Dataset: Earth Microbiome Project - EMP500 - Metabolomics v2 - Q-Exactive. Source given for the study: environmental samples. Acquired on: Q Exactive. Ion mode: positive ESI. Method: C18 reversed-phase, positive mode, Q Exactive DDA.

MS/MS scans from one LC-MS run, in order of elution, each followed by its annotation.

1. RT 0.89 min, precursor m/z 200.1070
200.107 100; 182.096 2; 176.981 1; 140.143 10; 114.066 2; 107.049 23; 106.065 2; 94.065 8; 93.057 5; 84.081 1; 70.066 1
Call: Ion C13H14NO+, likely [M+H]+ of C13H13NO; structure open. Estimated probability 0.95.
Chance of each structure for C13H13NO [M+H]+: 4-(2-pyridin-2-ylethyl)phenol, Oc1ccc(CCc2ccccn2)cc1: 14%; none of these: 86%

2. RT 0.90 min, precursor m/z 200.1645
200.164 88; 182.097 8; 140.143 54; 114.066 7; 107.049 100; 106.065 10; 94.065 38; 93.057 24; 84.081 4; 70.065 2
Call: Ion formula probably C11H22NO2+. Estimated probability 0.84.

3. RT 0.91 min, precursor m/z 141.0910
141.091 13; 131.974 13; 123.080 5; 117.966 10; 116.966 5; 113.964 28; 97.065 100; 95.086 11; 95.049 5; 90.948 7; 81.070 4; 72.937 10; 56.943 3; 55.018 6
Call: The ion is C8H13O2+. Estimated probability 1.00.
Chance of each structure for C8H12O2 [M+H]+: ethenyl hex-2-enoate, C=COC(=O)C=CCCC: 23%; 6-ethenoxyhex-1-en-3-one, C=COCCCC(=O)C=C: 7%; CCCC=CC(=O)CC=O (in silico): 5%; 5-oxooct-6-enal, CC=CC(=O)CCCC=O: 4%; ethenyl 4-methylpent-2-enoate, C=COC(=O)C=CC(C)C: 4%; none of these: 57%

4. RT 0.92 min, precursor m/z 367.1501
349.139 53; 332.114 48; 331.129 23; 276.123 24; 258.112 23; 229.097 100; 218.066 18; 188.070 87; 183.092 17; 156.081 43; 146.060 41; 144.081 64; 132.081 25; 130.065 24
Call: Level 3: C17H22N2O7 | [M+H]+ | 1-beta-D-Glucopyranosyl-L-tryptophan or isomer | NC(Cc1cn(C2OC(CO)C(O)C(O)C2O)c2ccccc12)C(=O)O

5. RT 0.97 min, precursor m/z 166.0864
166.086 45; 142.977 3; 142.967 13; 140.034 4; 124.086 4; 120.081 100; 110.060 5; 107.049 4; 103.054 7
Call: The ion is C9H12NO2+. May be an in-source fragment. Estimated probability 1.00.

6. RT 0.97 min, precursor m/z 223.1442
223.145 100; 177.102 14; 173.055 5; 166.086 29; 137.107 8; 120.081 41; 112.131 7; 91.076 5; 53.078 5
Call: The ion is C12H19N2O2+. Class: Carboxylic acids and derivatives. Estimated probability 0.99.

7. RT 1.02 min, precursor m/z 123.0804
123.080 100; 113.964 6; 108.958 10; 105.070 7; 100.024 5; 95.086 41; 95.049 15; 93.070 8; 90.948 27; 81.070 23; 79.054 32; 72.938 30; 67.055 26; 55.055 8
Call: The ion is C8H11O+. Estimated probability 1.00.

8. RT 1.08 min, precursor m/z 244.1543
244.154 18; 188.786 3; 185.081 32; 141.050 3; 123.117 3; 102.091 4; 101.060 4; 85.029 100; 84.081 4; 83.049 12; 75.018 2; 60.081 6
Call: CAR 5:1, C12H22NO4, [M]+ (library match).

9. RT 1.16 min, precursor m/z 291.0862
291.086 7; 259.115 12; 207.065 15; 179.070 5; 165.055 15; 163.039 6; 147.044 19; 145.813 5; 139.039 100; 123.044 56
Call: [M+H]+ of epicatechin (C15H14O6); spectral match. Oc1cc(O)c2c(c1)OC(c1ccc(O)c(O)c1)C(O)C2 The spectrum does not separate it from 3`,4,4`,5,7-Pentahydroxyflavan (Oc1cc(O)c2c(c1)OC(c1ccc(O)c(O)c1)CC2O).

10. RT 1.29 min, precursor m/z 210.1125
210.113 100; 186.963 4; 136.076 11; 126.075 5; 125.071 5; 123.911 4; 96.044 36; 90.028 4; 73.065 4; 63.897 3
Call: Ion C11H16NO3+, likely [M+H]+ of C11H15NO3; structure open. Estimated probability 0.92.

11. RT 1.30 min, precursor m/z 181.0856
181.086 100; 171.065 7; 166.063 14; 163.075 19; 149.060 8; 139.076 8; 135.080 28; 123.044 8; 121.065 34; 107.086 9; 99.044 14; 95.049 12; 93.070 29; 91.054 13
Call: The ion is C10H13O3+. Estimated probability 1.00.

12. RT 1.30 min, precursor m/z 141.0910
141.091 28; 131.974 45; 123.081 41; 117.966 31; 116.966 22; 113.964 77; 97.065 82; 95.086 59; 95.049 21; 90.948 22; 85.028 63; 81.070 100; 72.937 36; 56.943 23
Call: The ion is C8H13O2+. Estimated probability 0.98.
Chance of each structure for C8H12O2 [M+H]+: Vinylcyclohexene dioxide, C1CC2OC2CC1C1CO1: 10%; Lasiolactone, CCCC1CC=CC(=O)O1: 3%; none of these: 87%

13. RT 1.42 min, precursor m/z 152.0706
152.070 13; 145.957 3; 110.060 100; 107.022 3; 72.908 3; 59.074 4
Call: Ion C8H10NO2+, likely [M+H]+ of C8H9NO2; structure open. Estimated probability 0.91.
Chance of each structure for C8H9NO2 [M+H]+: Acetaminophen, CC(=O)Nc1ccc(O)cc1: 27%; none of these: 73%

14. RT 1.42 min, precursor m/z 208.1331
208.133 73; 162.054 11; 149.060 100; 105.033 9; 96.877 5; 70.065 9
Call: The ion is C12H18NO2+. Estimated probability 0.98.

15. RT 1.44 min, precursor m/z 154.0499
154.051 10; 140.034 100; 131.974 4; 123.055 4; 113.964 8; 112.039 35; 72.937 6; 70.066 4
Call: Ion C7H8NO3+, likely [M+H]+ of C7H7NO3; structure open. Estimated probability 0.95.

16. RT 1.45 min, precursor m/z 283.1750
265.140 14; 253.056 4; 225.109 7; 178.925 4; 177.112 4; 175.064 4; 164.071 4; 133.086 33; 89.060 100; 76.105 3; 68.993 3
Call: Hexaethylene glycol, OCCOCCOCCOCCOCCOCCO; C12H26O7, [M+H]+. No standard was run. Class: Organooxygen compounds. Estimated probability 0.91.
Chance of each structure for C12H26O7 [M+H]+: Hexaethylene glycol, OCCOCCOCCOCCOCCOCCO: 91%; none of these: 9%

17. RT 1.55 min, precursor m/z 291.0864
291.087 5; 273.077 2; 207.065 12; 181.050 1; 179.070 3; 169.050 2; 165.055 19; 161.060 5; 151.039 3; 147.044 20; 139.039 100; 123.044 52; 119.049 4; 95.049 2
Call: Level 2: epicatechin | C15H14O6 | [M+H]+ | Oc1cc(O)c2c(c1)OC(c1ccc(O)c(O)c1)C(O)C2 Could also be 3`,4,4`,5,7-Pentahydroxyflavan (Oc1cc(O)c2c(c1)OC(c1ccc(O)c(O)c1)CC2O).

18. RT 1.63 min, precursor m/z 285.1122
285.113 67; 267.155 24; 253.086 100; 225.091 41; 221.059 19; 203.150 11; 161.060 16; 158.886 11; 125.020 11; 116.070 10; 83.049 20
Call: The ion is C17H17O4+. Estimated probability 1.00.

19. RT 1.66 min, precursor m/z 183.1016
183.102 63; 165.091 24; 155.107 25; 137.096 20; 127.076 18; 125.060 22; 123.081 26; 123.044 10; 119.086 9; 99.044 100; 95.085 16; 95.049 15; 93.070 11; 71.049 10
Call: The ion is C10H15O3+. Estimated probability 1.00.

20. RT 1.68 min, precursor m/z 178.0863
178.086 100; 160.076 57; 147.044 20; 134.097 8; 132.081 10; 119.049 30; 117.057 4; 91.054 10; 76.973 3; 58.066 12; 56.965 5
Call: The ion is C10H12NO2+. Estimated probability 0.99.

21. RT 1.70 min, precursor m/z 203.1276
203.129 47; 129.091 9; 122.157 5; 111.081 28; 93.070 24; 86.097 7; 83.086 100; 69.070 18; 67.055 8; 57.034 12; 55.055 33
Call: The ion is C10H19O4+. Estimated probability 1.00.
Chance of each structure: O=C(CCCCCCO)OCC(O)CO as [M+H-H2O]+ (in silico): 11%; 2,3-dihydroxypropyl hept-4-enoate, CCC=CCCC(=O)OCC(O)CO as [M+H]+: 4%; none of these: 85%

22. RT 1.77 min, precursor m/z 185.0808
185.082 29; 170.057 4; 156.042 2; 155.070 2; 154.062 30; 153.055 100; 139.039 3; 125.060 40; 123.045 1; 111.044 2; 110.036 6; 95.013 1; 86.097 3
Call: Neutral formula C9H12O4 ([M+H]+); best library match 3,4,5-Trimethoxyphenol, SMILES COc1cc(O)cc(OC)c1OC.

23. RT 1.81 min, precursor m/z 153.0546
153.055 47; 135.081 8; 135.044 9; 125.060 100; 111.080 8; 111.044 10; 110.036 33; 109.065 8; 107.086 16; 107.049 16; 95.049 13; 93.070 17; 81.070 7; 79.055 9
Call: The ion is C8H9O3+. May be an in-source fragment. Estimated probability 1.00.

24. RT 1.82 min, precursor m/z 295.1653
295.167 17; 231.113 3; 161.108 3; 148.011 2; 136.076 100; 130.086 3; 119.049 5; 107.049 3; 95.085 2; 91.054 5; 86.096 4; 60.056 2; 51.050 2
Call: C15H22N2O4, seen as [M+H]+. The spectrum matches H-Tyr-Leu-OH, CC(C)CC(NC(=O)C(N)Cc1ccc(O)cc1)C(=O)O (MSI level 2). Alternative with the same formula: H-Tyr-Ile-OH (CCC(C)C(NC(=O)C(N)Cc1ccc(O)cc1)C(=O)O).

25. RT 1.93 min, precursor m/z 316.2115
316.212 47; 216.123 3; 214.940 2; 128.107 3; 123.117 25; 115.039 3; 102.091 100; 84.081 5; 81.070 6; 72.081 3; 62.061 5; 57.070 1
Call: Ion C16H30NO5+, likely [M+H]+ of C16H29NO5; structure open. Estimated probability 0.90.
Chance of each structure for C16H29NO5 [M+H]+: COC(=O)CCC(=O)OCCN1C(C)(C)CC(O)CC1(C)C: 11%; CC1(C)CC(OC(=O)CCCC(=O)O)CC(C)(C)N1CCO (in silico): 3%; COC(=O)CCC(=O)OC1CC(C)(C)N(CCO)C(C)(C)C1 (in silico): 3%; none of these: 83%

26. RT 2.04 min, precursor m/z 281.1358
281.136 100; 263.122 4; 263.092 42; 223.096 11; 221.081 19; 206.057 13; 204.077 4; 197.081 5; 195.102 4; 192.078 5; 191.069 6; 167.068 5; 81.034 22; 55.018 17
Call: No annotation.

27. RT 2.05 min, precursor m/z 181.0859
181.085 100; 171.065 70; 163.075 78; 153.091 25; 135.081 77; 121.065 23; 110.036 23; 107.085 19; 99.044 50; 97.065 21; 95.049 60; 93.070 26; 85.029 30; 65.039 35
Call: The ion is C10H13O3+. Estimated probability 1.00.

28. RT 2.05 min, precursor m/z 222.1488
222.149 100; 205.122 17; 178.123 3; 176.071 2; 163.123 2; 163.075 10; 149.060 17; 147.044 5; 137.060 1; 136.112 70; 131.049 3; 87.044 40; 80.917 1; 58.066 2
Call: The ion is C13H20NO2+. Estimated probability 0.99.

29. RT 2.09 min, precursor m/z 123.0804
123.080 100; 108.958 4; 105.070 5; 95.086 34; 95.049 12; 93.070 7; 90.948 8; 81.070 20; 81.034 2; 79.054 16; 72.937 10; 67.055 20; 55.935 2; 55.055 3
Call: The ion is C8H11O+. Estimated probability 1.00.

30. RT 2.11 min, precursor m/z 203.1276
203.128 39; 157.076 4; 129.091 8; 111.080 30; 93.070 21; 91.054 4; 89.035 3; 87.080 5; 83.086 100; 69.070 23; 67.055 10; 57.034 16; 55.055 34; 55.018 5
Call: The ion is C10H19O4+. Estimated probability 1.00.
Chance of each structure: O=C(CCCCCCO)OCC(O)CO as [M+H-H2O]+ (in silico): 11%; 2,3-dihydroxypropyl hept-4-enoate, CCC=CCCC(=O)OCC(O)CO as [M+H]+: 4%; none of these: 85%

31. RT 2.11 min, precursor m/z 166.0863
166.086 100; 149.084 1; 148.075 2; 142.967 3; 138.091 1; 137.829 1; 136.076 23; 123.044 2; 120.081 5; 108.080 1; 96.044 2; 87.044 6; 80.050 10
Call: The ion is C9H12NO2+. Estimated probability 1.00.

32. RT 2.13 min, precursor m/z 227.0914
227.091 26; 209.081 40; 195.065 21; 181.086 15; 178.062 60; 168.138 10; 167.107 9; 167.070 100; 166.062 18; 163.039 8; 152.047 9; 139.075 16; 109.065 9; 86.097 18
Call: Precursor ion composition C11H15O5+; no structure assigned.

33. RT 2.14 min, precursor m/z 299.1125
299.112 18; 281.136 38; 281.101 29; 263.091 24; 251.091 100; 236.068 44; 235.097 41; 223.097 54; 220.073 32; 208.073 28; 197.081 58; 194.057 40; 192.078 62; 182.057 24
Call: The ion is C14H19O7+. Estimated probability 0.99.
